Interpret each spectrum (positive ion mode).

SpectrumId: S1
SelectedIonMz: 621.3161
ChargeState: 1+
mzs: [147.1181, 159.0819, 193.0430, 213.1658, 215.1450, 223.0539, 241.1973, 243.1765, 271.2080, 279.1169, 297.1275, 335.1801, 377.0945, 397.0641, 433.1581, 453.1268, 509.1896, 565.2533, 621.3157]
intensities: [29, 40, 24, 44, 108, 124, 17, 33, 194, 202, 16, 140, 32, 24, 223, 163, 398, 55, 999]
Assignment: Peaks explained: 509.1896 C25H35O7P2+, 453.1268 C21H27O7P2+, 433.1581 C19H31O7P2+, 335.1801 C19H28O3P+, 279.1169 C15H20O3P+, 271.2080 C19H27O+. C33H51O7P2+; most likely C33H50O7P2 as [M+H]+. No structure assigned. Class: Benzene and substituted derivatives. RT = 2702 s.
Possible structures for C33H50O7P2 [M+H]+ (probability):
  CC(C)(C)c1ccc(OP2OCC3(CO2)COP(=O)(Oc2ccc(C(C)(C)C)cc2C(C)(C)C)OC3)c(C(C)(C)C)c1: 30%
  CC(C)(C)c1ccc(OP2(=O)OCC3(CO2)COP(=O)(c2ccc(C(C)(C)C)cc2C(C)(C)C)OC3)c(C(C)(C)C)c1 (in silico): 4%
  something else: 66%

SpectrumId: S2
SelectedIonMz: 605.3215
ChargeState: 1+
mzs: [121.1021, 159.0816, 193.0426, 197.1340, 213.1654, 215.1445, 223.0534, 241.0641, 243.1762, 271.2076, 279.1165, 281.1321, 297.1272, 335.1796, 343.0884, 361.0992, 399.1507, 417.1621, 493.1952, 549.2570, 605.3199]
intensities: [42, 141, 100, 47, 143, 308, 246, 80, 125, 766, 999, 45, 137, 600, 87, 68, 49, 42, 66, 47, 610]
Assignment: Peaks explained: 335.1796 C19H28O3P+, 279.1165 C15H20O3P+, 271.2076 C19H27O+, 215.1445 C15H19O+. Putatively Bis (2,4-di-tert-butylphenyl) pentaerythritol diphosphite (C33H50O6P2, [M+H]+): CC(C)(C)c1ccc(OP2OCC3(CO2)COP(Oc2ccc(C(C)(C)C)cc2C(C)(C)C)OC3)c(C(C)(C)C)c1. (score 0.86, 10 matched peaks). RT = 2757 s

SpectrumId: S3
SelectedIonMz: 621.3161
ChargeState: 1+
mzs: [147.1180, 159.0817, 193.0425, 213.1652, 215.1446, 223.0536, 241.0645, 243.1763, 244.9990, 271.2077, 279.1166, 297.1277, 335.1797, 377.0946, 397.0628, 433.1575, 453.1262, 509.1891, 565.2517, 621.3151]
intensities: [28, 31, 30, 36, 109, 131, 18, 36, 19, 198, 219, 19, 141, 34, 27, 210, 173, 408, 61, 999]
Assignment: Peaks explained: 509.1891 C25H35O7P2+, 453.1262 C21H27O7P2+, 433.1575 C19H31O7P2+, 335.1797 C19H28O3P+, 279.1166 C15H20O3P+, 271.2077 C19H27O+. C33H51O7P2+; most likely C33H50O7P2 as [M+H]+. No structure assigned. Class: Benzene and substituted derivatives. RT = 2763 s.
Possible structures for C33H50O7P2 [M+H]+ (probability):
  CC(C)(C)c1ccc(OP2OCC3(CO2)COP(=O)(Oc2ccc(C(C)(C)C)cc2C(C)(C)C)OC3)c(C(C)(C)C)c1: 30%
  CC(C)(C)c1ccc(OP2(=O)OCC3(CO2)COP(=O)(c2ccc(C(C)(C)C)cc2C(C)(C)C)OC3)c(C(C)(C)C)c1 (in silico): 4%
  something else: 66%

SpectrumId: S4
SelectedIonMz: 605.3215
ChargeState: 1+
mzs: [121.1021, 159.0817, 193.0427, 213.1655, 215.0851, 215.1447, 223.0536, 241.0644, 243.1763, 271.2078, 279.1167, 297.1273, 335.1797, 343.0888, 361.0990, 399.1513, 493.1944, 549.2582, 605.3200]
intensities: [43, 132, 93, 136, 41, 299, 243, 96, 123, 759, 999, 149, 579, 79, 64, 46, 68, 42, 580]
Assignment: Main product ions: 335.1797 C19H28O3P+, 279.1167 C15H20O3P+, 271.2078 C19H27O+, 215.1447 C15H19O+. [M+H]+ of Bis (2,4-di-tert-butylphenyl) pentaerythritol diphosphite (C33H50O6P2); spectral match. CC(C)(C)c1ccc(OP2OCC3(CO2)COP(Oc2ccc(C(C)(C)C)cc2C(C)(C)C)OC3)c(C(C)(C)C)c1. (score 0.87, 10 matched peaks). RT = 2817 s

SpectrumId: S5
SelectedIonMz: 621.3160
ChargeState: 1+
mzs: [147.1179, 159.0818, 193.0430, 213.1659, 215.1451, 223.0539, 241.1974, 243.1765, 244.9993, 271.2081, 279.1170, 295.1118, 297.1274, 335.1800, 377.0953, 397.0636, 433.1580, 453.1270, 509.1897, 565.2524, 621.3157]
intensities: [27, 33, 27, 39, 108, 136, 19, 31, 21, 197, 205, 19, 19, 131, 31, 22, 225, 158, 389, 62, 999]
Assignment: C33H51O7P2+; most likely C33H50O7P2 as [M+H]+. No structure assigned. Class: Benzene and substituted derivatives. RT = 2824 s.
Possible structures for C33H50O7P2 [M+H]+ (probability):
  CC(C)(C)c1ccc(OP2OCC3(CO2)COP(=O)(Oc2ccc(C(C)(C)C)cc2C(C)(C)C)OC3)c(C(C)(C)C)c1: 30%
  CC(C)(C)c1ccc(OP2(=O)OCC3(CO2)COP(=O)(c2ccc(C(C)(C)C)cc2C(C)(C)C)OC3)c(C(C)(C)C)c1 (in silico): 4%
  something else: 66%

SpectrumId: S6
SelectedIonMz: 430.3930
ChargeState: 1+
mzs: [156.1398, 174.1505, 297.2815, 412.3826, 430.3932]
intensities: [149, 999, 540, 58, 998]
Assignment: Fragment formulas: 412.3826 C25H50NO3+, 297.2815 C19H37O2+, 174.1505 C9H20NO2+, 156.1398 C9H18NO+. C25H52NO4+; most likely C25H51NO4 as [M+H]+. No structure assigned. Class: Fatty Acyls. RT = 2830 s.
Possible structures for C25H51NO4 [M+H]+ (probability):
  CCCCCCCCCCCCCCCC(=O)OC(C)CN(CC(C)O)CC(C)O (in silico): 17%
  something else: 83%

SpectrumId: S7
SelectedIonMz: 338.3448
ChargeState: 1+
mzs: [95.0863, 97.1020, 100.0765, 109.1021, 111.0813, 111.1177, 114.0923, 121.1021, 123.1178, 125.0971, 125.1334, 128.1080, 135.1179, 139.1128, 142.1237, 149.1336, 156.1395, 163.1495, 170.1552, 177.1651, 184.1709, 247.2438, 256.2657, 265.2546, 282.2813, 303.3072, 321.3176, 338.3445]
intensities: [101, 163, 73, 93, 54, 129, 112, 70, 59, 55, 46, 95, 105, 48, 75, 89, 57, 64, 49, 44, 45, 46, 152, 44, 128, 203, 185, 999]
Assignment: C22H44NO+; most likely C22H43NO as [M+H]+. No structure assigned. Class: Fatty Acyls. RT = 2863 s

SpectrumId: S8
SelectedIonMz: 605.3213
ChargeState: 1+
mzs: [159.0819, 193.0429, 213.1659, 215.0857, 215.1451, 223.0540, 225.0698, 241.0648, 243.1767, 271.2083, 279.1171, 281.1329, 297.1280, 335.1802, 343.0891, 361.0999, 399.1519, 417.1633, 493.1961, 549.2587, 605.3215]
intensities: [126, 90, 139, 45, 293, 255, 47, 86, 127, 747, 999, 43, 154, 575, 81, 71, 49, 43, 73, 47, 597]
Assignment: Fragment formulas: 335.1802 C19H28O3P+, 279.1171 C15H20O3P+, 271.2083 C19H27O+, 215.1451 C15H19O+. Neutral formula C33H50O6P2 ([M+H]+); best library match Bis (2,4-di-tert-butylphenyl) pentaerythritol diphosphite, SMILES CC(C)(C)c1ccc(OP2OCC3(CO2)COP(Oc2ccc(C(C)(C)C)cc2C(C)(C)C)OC3)c(C(C)(C)C)c1. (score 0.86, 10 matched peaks). RT = 2884 s

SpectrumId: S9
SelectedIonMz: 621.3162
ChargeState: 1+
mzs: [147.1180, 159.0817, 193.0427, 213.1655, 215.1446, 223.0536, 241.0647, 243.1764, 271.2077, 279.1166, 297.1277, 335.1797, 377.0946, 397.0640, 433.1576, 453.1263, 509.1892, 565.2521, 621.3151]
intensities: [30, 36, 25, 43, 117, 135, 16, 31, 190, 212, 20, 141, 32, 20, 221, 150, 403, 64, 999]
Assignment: Fragment formulas: 509.1892 C25H35O7P2+, 433.1576 C19H31O7P2+, 279.1166 C15H20O3P+. C33H51O7P2+; most likely C33H50O7P2 as [M+H]+. No structure assigned. Class: Benzene and substituted derivatives. RT = 2890 s.
Possible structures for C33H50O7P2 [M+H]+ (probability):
  CC(C)(C)c1ccc(OP2OCC3(CO2)COP(=O)(Oc2ccc(C(C)(C)C)cc2C(C)(C)C)OC3)c(C(C)(C)C)c1: 30%
  CC(C)(C)c1ccc(OP2(=O)OCC3(CO2)COP(=O)(c2ccc(C(C)(C)C)cc2C(C)(C)C)OC3)c(C(C)(C)C)c1 (in silico): 4%
  something else: 66%

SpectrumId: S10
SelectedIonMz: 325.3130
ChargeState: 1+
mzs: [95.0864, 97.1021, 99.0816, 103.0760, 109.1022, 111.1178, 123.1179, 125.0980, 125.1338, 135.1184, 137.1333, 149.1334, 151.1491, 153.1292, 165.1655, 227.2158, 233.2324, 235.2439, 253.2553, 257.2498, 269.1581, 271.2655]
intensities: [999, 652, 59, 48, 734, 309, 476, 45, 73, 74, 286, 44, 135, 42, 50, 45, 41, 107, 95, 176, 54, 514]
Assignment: Ion formula C21H41O2+; adduct and structure open. RT = 2903 s.
Possible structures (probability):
  cyclobutyl heptadecanoate, CCCCCCCCCCCCCCCCC(=O)OC1CCC1 as [M+H]+: 18%
  CCCCCCCCCCCCCCCCC(=O)OC(C)C(C)O as [M+H-H2O]+: 3%
  something else: 79%

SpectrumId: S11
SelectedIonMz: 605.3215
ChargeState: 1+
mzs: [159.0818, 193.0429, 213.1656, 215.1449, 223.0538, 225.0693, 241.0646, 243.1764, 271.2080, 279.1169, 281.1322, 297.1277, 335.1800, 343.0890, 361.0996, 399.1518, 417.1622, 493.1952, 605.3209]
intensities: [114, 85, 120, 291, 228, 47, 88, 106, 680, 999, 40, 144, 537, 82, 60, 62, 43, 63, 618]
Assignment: Fragment formulas: 335.1800 C19H28O3P+, 279.1169 C15H20O3P+, 271.2080 C19H27O+, 223.0538 C11H12O3P+, 215.1449 C15H19O+, 213.1656 C16H21+. [M+H]+, C33H50O6P2, CC(C)(C)c1ccc(OP2OCC3(CO2)COP(Oc2ccc(C(C)(C)C)cc2C(C)(C)C)OC3)c(C(C)(C)C)c1, Bis (2,4-di-tert-butylphenyl) pentaerythritol diphosphite [level 2]. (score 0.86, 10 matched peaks). RT = 2951 s

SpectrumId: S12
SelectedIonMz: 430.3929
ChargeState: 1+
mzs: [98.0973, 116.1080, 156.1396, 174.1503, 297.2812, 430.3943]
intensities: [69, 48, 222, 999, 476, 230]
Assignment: C25H52NO4+; most likely C25H51NO4 as [M+H]+. No structure assigned. Class: Fatty Acyls. RT = 2953 s.
Possible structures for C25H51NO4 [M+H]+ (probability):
  CCCCCCCCCCCCCCCC(=O)OC(C)CN(CC(C)O)CC(C)O (in silico): 17%
  something else: 83%

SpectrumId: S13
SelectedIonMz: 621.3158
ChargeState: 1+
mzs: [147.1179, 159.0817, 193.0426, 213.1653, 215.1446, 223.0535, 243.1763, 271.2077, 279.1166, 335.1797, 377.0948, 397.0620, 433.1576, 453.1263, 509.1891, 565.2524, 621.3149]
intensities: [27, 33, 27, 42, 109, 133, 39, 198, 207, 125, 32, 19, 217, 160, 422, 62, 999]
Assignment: C33H51O7P2+; most likely C33H50O7P2 as [M+H]+. No structure assigned. Class: Benzene and substituted derivatives. RT = 2956 s.
Possible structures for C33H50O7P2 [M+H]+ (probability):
  CC(C)(C)c1ccc(OP2OCC3(CO2)COP(=O)(Oc2ccc(C(C)(C)C)cc2C(C)(C)C)OC3)c(C(C)(C)C)c1: 30%
  CC(C)(C)c1ccc(OP2(=O)OCC3(CO2)COP(=O)(c2ccc(C(C)(C)C)cc2C(C)(C)C)OC3)c(C(C)(C)C)c1 (in silico): 4%
  something else: 66%

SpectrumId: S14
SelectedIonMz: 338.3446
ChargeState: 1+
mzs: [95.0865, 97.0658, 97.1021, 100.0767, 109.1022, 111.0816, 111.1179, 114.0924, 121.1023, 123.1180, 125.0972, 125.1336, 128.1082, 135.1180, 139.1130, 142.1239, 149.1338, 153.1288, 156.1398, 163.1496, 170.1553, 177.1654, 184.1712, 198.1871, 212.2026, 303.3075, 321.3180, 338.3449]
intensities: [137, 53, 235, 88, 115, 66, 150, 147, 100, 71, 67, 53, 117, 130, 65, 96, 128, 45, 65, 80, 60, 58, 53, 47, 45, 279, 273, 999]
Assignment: C22H44NO+; most likely C22H43NO as [M+H]+. No structure assigned. Class: Fatty Acyls. RT = 2993 s

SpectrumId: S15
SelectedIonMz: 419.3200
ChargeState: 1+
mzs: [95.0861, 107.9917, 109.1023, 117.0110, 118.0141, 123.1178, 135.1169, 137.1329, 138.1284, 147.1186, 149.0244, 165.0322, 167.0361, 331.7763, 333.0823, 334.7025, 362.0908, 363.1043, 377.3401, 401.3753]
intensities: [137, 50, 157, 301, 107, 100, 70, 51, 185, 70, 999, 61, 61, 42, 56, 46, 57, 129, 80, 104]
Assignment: Ion formula C26H43O4+; adduct and structure open. Class: Benzene and substituted derivatives. RT = 2997 s.
Possible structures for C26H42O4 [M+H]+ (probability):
  Diisononyl phthalate, CC(C)CCCCCCOC(=O)c1ccccc1C(=O)OCCCCCCC(C)C: 5%
  Octyl decyl phthalate, CCCCCCCCCCOC(=O)c1ccccc1C(=O)OCCCCCCCC: 4%
  Dinonyl phthalate, CCCCCCCCCOC(=O)c1ccccc1C(=O)OCCCCCCCCC: 4%
  something else: 87%

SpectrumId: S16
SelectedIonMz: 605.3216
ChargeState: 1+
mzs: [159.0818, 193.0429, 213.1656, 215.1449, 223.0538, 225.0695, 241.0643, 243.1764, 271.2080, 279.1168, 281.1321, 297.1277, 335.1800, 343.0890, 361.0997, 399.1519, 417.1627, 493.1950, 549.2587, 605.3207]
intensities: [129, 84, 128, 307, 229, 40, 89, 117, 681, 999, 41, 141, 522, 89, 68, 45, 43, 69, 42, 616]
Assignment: [M+H]+ of C33H50O6P2: Bis (2,4-di-tert-butylphenyl) pentaerythritol diphosphite, CC(C)(C)c1ccc(OP2OCC3(CO2)COP(Oc2ccc(C(C)(C)C)cc2C(C)(C)C)OC3)c(C(C)(C)C)c1, or an isomer much like it. Class: Benzene and substituted derivatives. RT = 3012 s.
Possible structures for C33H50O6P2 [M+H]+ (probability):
  Bis (2,4-di-tert-butylphenyl) pentaerythritol diphosphite, CC(C)(C)c1ccc(OP2OCC3(CO2)COP(Oc2ccc(C(C)(C)C)cc2C(C)(C)C)OC3)c(C(C)(C)C)c1: 41%
  something else: 59%

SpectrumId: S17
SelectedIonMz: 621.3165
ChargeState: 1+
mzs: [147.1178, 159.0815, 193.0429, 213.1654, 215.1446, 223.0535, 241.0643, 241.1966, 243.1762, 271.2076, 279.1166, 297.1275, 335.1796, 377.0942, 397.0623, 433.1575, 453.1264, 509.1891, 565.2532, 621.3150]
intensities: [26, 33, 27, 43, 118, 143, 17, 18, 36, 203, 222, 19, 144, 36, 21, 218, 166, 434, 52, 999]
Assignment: Peaks explained: 509.1891 C25H35O7P2+, 279.1166 C15H20O3P+. C33H51O7P2+; most likely C33H50O7P2 as [M+H]+. No structure assigned. Class: Benzene and substituted derivatives. RT = 3018 s.
Possible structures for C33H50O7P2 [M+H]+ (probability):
  CC(C)(C)c1ccc(OP2OCC3(CO2)COP(=O)(Oc2ccc(C(C)(C)C)cc2C(C)(C)C)OC3)c(C(C)(C)C)c1: 30%
  CC(C)(C)c1ccc(OP2(=O)OCC3(CO2)COP(=O)(c2ccc(C(C)(C)C)cc2C(C)(C)C)OC3)c(C(C)(C)C)c1 (in silico): 4%
  something else: 66%

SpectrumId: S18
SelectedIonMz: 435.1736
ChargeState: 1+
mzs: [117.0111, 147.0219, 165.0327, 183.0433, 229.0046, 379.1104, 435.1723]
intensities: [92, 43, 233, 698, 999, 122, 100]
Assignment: Assigned ions: 379.1104 C15H25O7P2+, 229.0046 C5H11O6P2+, 165.0327 C5H10O4P+, 147.0219 C5H8O3P+. C19H33O7P2+; most likely C19H32O7P2 as [M+H]+. No structure assigned. Class: Benzene and substituted derivatives. RT = 3044 s.
Possible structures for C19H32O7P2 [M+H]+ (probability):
  CC(C)(C)c1ccc(OP2OCC(CO)(COP(O)O)CO2)c(C(C)(C)C)c1 (in silico): 20%
  something else: 80%

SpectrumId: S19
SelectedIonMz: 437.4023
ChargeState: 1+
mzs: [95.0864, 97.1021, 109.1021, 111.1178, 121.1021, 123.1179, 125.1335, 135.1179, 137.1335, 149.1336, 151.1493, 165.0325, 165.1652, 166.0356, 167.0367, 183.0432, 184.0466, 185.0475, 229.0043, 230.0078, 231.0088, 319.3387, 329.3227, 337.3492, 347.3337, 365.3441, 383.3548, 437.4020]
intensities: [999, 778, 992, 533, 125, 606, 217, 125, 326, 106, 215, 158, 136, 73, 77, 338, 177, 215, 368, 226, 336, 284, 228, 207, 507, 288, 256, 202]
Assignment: Assigned ions: 123.1179 C9H15+, 109.1021 C8H13+, 97.1021 C7H13+, 95.0864 C7H11+. Tentative composition C28H53O3+. RT = 3055 s

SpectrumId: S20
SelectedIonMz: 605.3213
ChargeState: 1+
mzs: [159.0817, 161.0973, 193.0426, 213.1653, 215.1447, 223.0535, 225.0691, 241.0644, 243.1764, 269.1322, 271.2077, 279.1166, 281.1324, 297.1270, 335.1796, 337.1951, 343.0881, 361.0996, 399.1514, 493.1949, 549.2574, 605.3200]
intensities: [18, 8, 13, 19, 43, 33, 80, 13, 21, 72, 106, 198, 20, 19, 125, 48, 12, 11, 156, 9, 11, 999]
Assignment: Fragments: 335.1796 C19H28O3P+, 279.1166 C15H20O3P+, 271.2077 C19H27O+, 215.1447 C15H19O+. [M+H]+ of C33H50O6P2. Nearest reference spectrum Bis (2,4-di-tert-butylphenyl) pentaerythritol diphosphite, CC(C)(C)c1ccc(OP2OCC3(CO2)COP(Oc2ccc(C(C)(C)C)cc2C(C)(C)C)OC3)c(C(C)(C)C)c1; the fit is partial, so an isomer is as likely. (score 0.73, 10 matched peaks). RT = 3073 s

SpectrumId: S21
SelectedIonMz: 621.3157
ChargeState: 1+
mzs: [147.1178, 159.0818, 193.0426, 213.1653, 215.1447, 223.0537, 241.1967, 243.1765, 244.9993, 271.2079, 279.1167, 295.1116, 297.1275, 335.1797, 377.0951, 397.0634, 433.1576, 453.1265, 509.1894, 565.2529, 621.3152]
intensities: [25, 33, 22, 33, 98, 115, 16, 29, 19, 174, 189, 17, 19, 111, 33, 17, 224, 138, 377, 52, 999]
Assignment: Fragment formulas: 509.1894 C25H35O7P2+, 433.1576 C19H31O7P2+, 279.1167 C15H20O3P+. C33H51O7P2+; most likely C33H50O7P2 as [M+H]+. No structure assigned. Class: Benzene and substituted derivatives. RT = 3085 s.
Possible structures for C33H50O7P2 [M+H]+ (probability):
  CC(C)(C)c1ccc(OP2OCC3(CO2)COP(=O)(Oc2ccc(C(C)(C)C)cc2C(C)(C)C)OC3)c(C(C)(C)C)c1: 30%
  CC(C)(C)c1ccc(OP2(=O)OCC3(CO2)COP(=O)(c2ccc(C(C)(C)C)cc2C(C)(C)C)OC3)c(C(C)(C)C)c1 (in silico): 4%
  something else: 66%

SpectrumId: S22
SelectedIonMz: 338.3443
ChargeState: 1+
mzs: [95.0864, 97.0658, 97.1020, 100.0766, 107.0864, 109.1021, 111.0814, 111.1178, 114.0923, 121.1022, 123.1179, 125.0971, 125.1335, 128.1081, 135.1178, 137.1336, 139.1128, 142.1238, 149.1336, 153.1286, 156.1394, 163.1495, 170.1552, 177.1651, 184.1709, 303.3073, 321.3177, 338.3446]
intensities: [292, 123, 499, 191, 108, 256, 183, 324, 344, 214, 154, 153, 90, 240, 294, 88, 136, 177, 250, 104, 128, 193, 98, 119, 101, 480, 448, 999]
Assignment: C22H44NO+; most likely C22H43NO as [M+H]+. No structure assigned. Class: Fatty Acyls. RT = 3120 s

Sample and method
Sample origin: Mus musculus
Mass spectrometer: LTQ Orbitrap Velos
Preparation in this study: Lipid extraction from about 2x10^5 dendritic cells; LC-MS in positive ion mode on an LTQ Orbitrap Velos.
Treatment: West Nile virus wild type (WNV-NY)
Time: 24 h
Method: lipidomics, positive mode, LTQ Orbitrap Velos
Material: dendritic cells
Data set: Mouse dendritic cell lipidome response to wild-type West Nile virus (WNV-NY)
